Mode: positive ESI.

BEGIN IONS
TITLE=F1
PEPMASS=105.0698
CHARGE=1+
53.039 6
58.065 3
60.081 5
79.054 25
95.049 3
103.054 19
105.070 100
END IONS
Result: The ion is C8H9+. Retention 48 s.
Peaks:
  105.070: precursor
  79.054: C6H7+ loss of C2H2
  53.039: C4H5+ loss of C4H4

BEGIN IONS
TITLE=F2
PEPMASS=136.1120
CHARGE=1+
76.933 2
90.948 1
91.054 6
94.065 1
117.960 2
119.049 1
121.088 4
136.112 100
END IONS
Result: The ion is C9H14N+. Retention 50 s.
Peaks:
  136.112: precursor
  121.088: C8H11N+•
  94.065: C6H8N+ loss of C3H6
  91.054: C7H7+ loss of C2H7N

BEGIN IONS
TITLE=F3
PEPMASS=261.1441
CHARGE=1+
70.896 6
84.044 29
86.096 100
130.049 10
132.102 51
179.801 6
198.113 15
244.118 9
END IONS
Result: gamma-Glutamylleucine, C11H20N2O5, [M+H]+, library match (level 2). SMILES CC(C)CC(N=C(O)CCC(N)C(=O)O)C(=O)O No standard was run, so an isomer is possible. Retention 51 s.
Peaks:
  244.118: C11H18NO5+ loss of NH3
  198.113: C10H16NO3+ loss of CH5NO2
  132.102: C6H14NO2+
  130.049: C5H8NO3+
  86.096: C5H12N+
  84.044: C4H6NO+

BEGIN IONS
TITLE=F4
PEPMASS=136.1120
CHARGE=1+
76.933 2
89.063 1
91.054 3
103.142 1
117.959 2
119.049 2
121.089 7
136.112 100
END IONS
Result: The ion is C9H14N+. Retention 71 s.
Peaks:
  136.112: precursor
  121.089: C8H11N+•
  91.054: C7H7+ loss of C2H7N

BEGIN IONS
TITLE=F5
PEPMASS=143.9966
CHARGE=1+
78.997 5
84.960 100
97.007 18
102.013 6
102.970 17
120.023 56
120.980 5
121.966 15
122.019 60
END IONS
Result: Not annotated. Retention 124 s.

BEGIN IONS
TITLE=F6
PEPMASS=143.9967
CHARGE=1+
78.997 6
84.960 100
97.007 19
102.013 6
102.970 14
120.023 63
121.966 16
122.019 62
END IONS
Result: No confident match or formula. Retention 134 s.

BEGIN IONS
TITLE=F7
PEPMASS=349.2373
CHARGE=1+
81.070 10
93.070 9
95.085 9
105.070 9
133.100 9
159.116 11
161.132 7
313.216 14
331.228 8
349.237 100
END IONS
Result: The ion is C21H33O4+. Retention 211 s.
Peaks:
  349.237: precursor
  313.216: C21H29O2+ loss of 2 H2O
  161.132: C12H17+
  159.116: C12H15+
  133.100: C10H13+
  105.070: C8H9+
  95.085: C7H11+
  93.070: C7H9+
  81.070: C6H9+

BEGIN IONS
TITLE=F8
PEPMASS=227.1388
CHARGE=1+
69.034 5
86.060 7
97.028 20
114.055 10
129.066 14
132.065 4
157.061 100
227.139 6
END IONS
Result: Ion C11H19N2O3+, likely [M+H]+ of C11H18N2O3; structure open. Retention 237 s.
Peaks:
  227.139: precursor
  157.061: C6H9N2O3+ loss of C5H10
  132.065: C5H10NO3+ loss of C6H9N
  129.066: C5H9N2O2+ loss of C6H10O
  114.055: C5H8NO2+
  97.028: C5H5O2+
  86.060: C4H8NO+
  69.034: C4H5O+
Structure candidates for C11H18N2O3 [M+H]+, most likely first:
  pentobarbital, CCCC(C)C1(CC)C(=O)NC(=O)NC1=O (0.30)
  5-ethyl-5-pentan-3-yl-1,3-diazinane-2,4,6-trione, CCC(CC)C1(CC)C(=O)NC(=O)NC1=O (0.06)
  Amobarbital, CCC1(CCC(C)C)C(=O)N=C(O)NC1=O (0.06)
  5-ethyl-1-pentan-2-yl-1,3-diazinane-2,4,6-trione, CCCC(C)N1C(=O)NC(=O)C(CC)C1=O (0.05)
  not listed (0.53)

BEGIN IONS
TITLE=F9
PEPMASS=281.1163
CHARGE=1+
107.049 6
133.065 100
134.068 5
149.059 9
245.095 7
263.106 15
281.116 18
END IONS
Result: The ion is C18H17O3+. Likely class: Furanoid lignans. Retention 254 s.
Peaks:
  281.116: precursor
  263.106: C18H15O2+ loss of H2O
  245.095: C18H13O+ loss of 2 H2O
  149.059: C9H9O2+
  133.065: C9H9O+
  107.049: C7H7O+
Structure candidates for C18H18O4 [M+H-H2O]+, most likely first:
  Enterolactone, O=C1OCC(Cc2cccc(O)c2)C1Cc1cccc(O)c1 (0.30)
  not listed (0.70)

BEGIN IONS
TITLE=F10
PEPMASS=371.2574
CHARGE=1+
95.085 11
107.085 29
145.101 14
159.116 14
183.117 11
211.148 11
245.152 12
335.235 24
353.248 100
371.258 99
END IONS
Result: The ion is C24H35O3+. Likely class: Steroids and steroid derivatives. Retention 265 s.
Peaks:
  371.258: precursor
  353.248: C24H33O2+ loss of H2O
  335.235: C24H31O+ loss of 2 H2O
  211.148: C16H19+
  183.117: C14H15+
  159.116: C12H15+
  145.101: C11H13+
  107.085: C8H11+
  95.085: C7H11+

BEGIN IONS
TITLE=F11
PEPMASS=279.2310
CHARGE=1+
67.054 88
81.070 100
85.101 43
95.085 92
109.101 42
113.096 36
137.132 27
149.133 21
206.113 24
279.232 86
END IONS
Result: The ion is C18H31O2+. Retention 273 s.
Peaks:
  279.232: precursor
  149.133: C11H17+
  137.132: C10H17+
  113.096: C7H13O+
  109.101: C8H13+
  95.085: C7H11+
  85.101: C6H13+
  81.070: C6H9+
  67.054: C5H7+

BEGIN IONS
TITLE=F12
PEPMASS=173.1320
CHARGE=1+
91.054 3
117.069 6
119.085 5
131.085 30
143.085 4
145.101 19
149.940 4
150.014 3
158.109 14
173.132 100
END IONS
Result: The ion is C13H17+. Retention 282 s.
Peaks:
  173.132: precursor
  158.109: C12H14+•
  145.101: C11H13+ loss of C2H4
  143.085: C11H11+ loss of C2H6
  131.085: C10H11+ loss of C3H6
  119.085: C9H11+ loss of C4H6
  117.069: C9H9+ loss of C4H8
  91.054: C7H7+ loss of C6H10
Structure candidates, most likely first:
  4,6,7-trimethyl-1,2,3,4-tetrahydronaphthalen-1-ol, Cc1cc2c(cc1C)C(O)CCC2C as [M+H-H2O]+ (0.10)
  2,2,4,7-tetramethyl-1,3-dihydroinden-1-ol, Cc1ccc(C)c2c1CC(C)(C)C2O as [M+H-H2O]+ (0.04)
  1,1,6-Trimethyl-1,2-dihydronaphthalene, Cc1ccc2c(c1)C=CCC2(C)C as [M+H]+ (0.03)
  not listed (0.83)

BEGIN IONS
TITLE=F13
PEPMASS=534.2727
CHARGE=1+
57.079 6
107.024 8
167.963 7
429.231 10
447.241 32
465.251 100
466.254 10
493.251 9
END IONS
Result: Unassigned. Retention 284 s.

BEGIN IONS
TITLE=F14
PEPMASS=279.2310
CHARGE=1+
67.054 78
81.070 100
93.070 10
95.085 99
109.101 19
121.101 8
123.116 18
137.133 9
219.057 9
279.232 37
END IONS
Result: The ion is C18H31O2+. Retention 290 s.
Peaks:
  279.232: precursor
  137.133: C10H17+
  123.116: C9H15+
  121.101: C9H13+
  109.101: C8H13+
  95.085: C7H11+
  93.070: C7H9+
  81.070: C6H9+
  67.054: C5H7+

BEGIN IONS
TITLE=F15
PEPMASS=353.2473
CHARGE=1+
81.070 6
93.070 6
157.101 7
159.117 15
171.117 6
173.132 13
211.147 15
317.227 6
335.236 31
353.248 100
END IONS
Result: Best ion formula, uncertain: C24H33O2+. Retention 293 s.
Peaks:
  353.248: precursor
  335.236: C24H31O+ loss of H2O
  211.147: C16H19+
  173.132: C13H17+
  171.117: C13H15+
  159.117: C12H15+
  157.101: C12H13+
  93.070: C7H9+
  81.070: C6H9+

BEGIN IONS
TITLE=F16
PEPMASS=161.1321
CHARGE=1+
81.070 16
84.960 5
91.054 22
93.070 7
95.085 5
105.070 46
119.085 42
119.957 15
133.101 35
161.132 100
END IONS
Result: The ion is C12H17+. Retention 300 s.
Peaks:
  161.132: precursor
  133.101: C10H13+ loss of C2H4
  119.085: C9H11+ loss of C3H6
  105.070: C8H9+ loss of C4H8
  95.085: C7H11+ loss of C5H6
  93.070: C7H9+ loss of C5H8
  91.054: C7H7+ loss of C5H10
  81.070: C6H9+ loss of C6H8

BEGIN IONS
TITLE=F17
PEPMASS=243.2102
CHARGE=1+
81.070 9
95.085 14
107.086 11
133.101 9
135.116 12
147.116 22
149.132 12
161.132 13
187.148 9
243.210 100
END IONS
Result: The ion is C18H27+. Retention 320 s.
Peaks:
  243.210: precursor
  187.148: C14H19+ loss of C4H8
  161.132: C12H17+ loss of C6H10
  149.132: C11H17+ loss of C7H10
  147.116: C11H15+ loss of C7H12
  135.116: C10H15+
  133.101: C10H13+
  107.086: C8H11+
  95.085: C7H11+
  81.070: C6H9+

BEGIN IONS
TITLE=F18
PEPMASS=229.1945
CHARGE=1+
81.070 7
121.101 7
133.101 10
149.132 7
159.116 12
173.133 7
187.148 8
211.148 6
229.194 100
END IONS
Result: The ion is C17H25+. Retention 321 s.
Peaks:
  229.194: precursor
  187.148: C14H19+ loss of C3H6
  173.133: C13H17+ loss of C4H8
  159.116: C12H15+ loss of C5H10
  149.132: C11H17+ loss of C6H8
  133.101: C10H13+ loss of C7H12
  121.101: C9H13+
  81.070: C6H9+
Structure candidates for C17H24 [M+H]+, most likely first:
  CC12CC3C4CC5(C)CC36CC(C5)(C4C1)C6C2 (0.09)
  CC=CC=CC#CC=CC=CCCCCCC (in silico) (0.04)
  CC1CC2C3C45CCC36C4CC(C5)C2(C)C6C1 (0.04)
  C=C1CC2C=CC3(CC(C)CC13)C1C2C1(C)C (0.04)
  not listed (0.79)

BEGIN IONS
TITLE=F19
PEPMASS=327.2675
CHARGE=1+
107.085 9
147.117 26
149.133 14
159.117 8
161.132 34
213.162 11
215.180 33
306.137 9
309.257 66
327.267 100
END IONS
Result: The ion is C23H35O+. Retention 326 s.
Peaks:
  327.267: precursor
  309.257: C23H33+ loss of H2O
  215.180: C16H23+
  213.162: C16H21+
  161.132: C12H17+
  159.117: C12H15+
  149.133: C11H17+
  147.117: C11H15+
  107.085: C8H11+
Structure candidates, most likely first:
  C=C1C=CCC23CCC4C(CCC5CC(O)CCC54C)C2CCC13 as [M+H]+ (0.17)
  C#CC(C)C1CCC2C3CC=C4CC(O)CCC4(C)C3CCC12C as [M+H]+ (0.09)
  CC1CC(O)CC2CCC3=C4CCC5CCCCC5C4=CCC3C12 as [M+H]+ (0.05)
  C=C=CC(O)C1CCC2C3CCC4CC(O)CCC4(C)C3CCC12C as [M+H-H2O]+ (0.04)
  not listed (0.65)

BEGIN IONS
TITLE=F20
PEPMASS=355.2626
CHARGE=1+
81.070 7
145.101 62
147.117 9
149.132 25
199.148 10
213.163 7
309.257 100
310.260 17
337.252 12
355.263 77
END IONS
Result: The ion is C24H35O2+. Retention 326 s.
Peaks:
  355.263: precursor
  337.252: C24H33O+ loss of H2O
  309.257: C23H33+ loss of CH2O2
  213.163: C16H21+
  199.148: C15H19+
  149.132: C11H17+
  147.117: C11H15+
  145.101: C11H13+
  81.070: C6H9+

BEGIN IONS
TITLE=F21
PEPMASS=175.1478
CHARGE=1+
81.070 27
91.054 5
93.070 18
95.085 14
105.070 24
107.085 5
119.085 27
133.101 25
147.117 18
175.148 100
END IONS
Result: The ion is C13H19+. Retention 347 s.
Peaks:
  175.148: precursor
  147.117: C11H15+ loss of C2H4
  133.101: C10H13+ loss of C3H6
  119.085: C9H11+ loss of C4H8
  107.085: C8H11+ loss of C5H8
  105.070: C8H9+ loss of C5H10
  95.085: C7H11+ loss of C6H8
  93.070: C7H9+ loss of C6H10
  91.054: C7H7+ loss of C6H12
  81.070: C6H9+ loss of C7H10

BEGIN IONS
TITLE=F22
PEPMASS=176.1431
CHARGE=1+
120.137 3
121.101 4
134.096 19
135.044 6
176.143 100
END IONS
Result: The ion is C12H18N+. Retention 356 s.
Peaks:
  176.143: precursor
  134.096: C9H12N+ loss of C3H6
  121.101: C9H13+ loss of C3H5N

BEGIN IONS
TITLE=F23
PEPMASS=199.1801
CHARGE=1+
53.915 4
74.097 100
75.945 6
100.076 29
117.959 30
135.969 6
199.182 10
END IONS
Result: Ion C11H23N2O+, likely [M+H]+ of C11H22N2O; structure open. Likely class: Organic carbonic acids and derivatives. Retention 357 s.
Peaks:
  199.182: precursor
  100.076: C5H10NO+ loss of C6H13N
  74.097: C4H12N+
Structure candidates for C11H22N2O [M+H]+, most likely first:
  3-cyclohexyl-1,1-diethylurea, CCN(CC)C(=O)NC1CCCCC1 (0.35)
  not listed (0.65)

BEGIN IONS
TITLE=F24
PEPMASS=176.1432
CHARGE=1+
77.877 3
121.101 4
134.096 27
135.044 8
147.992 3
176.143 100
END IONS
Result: The ion is C12H18N+. Retention 366 s.
Peaks:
  176.143: precursor
  134.096: C9H12N+ loss of C3H6
  121.101: C9H13+ loss of C3H5N

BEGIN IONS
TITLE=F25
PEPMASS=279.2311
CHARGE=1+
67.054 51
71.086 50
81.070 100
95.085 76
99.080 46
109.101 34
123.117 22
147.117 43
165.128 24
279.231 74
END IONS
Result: The ion is C18H31O2+. May be an in-source fragment. Retention 408 s.
Peaks:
  279.231: precursor
  165.128: C11H17O+
  147.117: C11H15+
  123.117: C9H15+
  109.101: C8H13+
  99.080: C6H11O+
  95.085: C7H11+
  81.070: C6H9+
  71.086: C5H11+
  67.054: C5H7+

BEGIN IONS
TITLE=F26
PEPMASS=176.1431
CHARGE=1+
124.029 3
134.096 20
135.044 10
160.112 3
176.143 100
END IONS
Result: The ion is C12H18N+. Retention 414 s.
Peaks:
  176.143: precursor
  160.112: C11H14N+ loss of CH4
  134.096: C9H12N+ loss of C3H6

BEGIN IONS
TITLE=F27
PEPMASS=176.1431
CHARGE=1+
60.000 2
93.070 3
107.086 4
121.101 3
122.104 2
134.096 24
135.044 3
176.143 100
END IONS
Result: The ion is C12H18N+. Retention 426 s.
Peaks:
  176.143: precursor
  134.096: C9H12N+ loss of C3H6
  121.101: C9H13+ loss of C3H5N
  107.086: C8H11+ loss of C4H7N
  93.070: C7H9+ loss of C5H9N

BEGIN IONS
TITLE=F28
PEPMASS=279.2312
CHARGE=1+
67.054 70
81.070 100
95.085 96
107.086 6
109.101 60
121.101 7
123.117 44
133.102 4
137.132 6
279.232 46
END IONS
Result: The ion is C18H31O2+. Likely class: Fatty Acyls. Retention 447 s.
Peaks:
  279.232: precursor
  137.132: C10H17+
  133.102: C10H13+
  123.117: C9H15+
  121.101: C9H13+
  109.101: C8H13+
  107.086: C8H11+
  95.085: C7H11+
  81.070: C6H9+
  67.054: C5H7+

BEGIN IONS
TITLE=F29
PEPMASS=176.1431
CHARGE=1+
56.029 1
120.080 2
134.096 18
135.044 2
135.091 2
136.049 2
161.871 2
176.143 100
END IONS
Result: The ion is C12H18N+. Retention 453 s.
Peaks:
  176.143: precursor
  134.096: C9H12N+ loss of C3H6
  120.080: C8H10N+ loss of C4H8

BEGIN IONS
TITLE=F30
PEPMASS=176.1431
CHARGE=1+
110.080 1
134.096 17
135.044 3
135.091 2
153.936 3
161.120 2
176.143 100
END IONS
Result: The ion is C12H18N+. Retention 463 s.
Peaks:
  176.143: precursor
  161.120: C11H15N+•
  134.096: C9H12N+ loss of C3H6

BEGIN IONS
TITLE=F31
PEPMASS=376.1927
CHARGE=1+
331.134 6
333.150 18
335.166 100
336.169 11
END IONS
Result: No annotation. Retention 474 s.

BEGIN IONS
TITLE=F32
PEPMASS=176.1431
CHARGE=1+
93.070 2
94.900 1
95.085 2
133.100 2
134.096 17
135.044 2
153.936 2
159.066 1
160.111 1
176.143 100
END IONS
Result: The ion is C12H18N+. Retention 482 s.
Peaks:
  176.143: precursor
  160.111: C11H14N+ loss of CH4
  134.096: C9H12N+ loss of C3H6
  133.100: C10H13+ loss of C2H5N
  95.085: C7H11+ loss of C5H7N
  93.070: C7H9+ loss of C5H9N

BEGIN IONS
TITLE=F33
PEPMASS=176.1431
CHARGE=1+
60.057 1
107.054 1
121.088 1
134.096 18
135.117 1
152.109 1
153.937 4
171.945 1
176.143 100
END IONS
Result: The ion is C12H18N+. Retention 499 s.
Peaks:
  176.143: precursor
  135.117: C10H15+ loss of C2H3N
  134.096: C9H12N+ loss of C3H6

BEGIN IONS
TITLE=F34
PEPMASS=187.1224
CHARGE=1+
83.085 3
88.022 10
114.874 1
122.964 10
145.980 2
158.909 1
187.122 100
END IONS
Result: Unassigned. Retention 509 s.

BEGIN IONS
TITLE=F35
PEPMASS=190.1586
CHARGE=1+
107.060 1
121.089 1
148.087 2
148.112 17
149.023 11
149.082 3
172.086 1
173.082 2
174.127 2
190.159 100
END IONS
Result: The ion is C13H20N+. Retention 522 s.
Peaks:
  190.159: precursor
  174.127: C12H16N+ loss of CH4
  148.112: C10H14N+ loss of C3H6
Structure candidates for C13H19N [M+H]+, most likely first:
  3,3-dimethyl-6-propan-2-yl-1,2-dihydroindole, CC(C)c1ccc2c(c1)NCC2(C)C (0.04)
  2-methyl-8-propan-2-yl-1,2,3,4-tetrahydroquinoline, CC1CCc2cccc(C(C)C)c2N1 (0.04)
  3,3-dimethyl-7-propan-2-yl-1,2-dihydroindole, CC(C)c1cccc2c1NCC2(C)C (0.04)
  not listed (0.88)

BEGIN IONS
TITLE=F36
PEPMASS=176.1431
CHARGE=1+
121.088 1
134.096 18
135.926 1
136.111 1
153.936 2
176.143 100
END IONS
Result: The ion is C12H18N+. Retention 523 s.
Peaks:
  176.143: precursor
  136.111: C9H14N+ loss of C3H4
  134.096: C9H12N+ loss of C3H6

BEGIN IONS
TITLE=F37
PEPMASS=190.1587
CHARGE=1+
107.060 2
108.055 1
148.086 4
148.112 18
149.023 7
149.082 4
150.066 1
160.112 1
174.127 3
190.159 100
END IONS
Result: The ion is C13H20N+. Retention 532 s.
Peaks:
  190.159: precursor
  174.127: C12H16N+ loss of CH4
  160.112: C11H14N+ loss of C2H6
  148.112: C10H14N+ loss of C3H6

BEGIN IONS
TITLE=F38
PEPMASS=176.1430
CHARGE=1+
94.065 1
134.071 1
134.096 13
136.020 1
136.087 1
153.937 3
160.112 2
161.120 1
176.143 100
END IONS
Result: The ion is C12H18N+. Retention 544 s.
Peaks:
  176.143: precursor
  160.112: C11H14N+ loss of CH4
  134.096: C9H12N+ loss of C3H6
  94.065: C6H8N+ loss of C6H10

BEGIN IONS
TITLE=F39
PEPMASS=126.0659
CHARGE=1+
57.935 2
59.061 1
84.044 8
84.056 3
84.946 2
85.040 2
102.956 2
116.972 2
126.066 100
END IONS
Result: Ion C5H8N3O+, likely [M+H]+ of C5H7N3O; structure open. Retention 568 s.
Peaks:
  126.066: precursor
  85.040: C3H5N2O+ loss of C2H3N
  84.056: C3H6N3+ loss of C2H2O
  84.044: C4H6NO+ loss of CH2N2
  59.061: C2H7N2+ loss of C3HNO
Structure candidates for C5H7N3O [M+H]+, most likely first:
  2-amino-4-hydroxy-6-methylpyrimidine, Cc1cc(O)nc(N)n1 (0.48)
  not listed (0.52)

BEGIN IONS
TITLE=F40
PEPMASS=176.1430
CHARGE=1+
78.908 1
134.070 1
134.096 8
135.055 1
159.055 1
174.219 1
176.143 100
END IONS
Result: The ion is C12H18N+. Retention 571 s.
Peaks:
  176.143: precursor
  134.096: C9H12N+ loss of C3H6

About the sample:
Organism or sample type: Rattus
MS platform: Q Exactive
Preparation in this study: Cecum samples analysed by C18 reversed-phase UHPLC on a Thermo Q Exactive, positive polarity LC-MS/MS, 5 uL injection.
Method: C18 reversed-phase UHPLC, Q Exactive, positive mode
Material: cecum
Dataset: SEED - Rat Cecum
Accession: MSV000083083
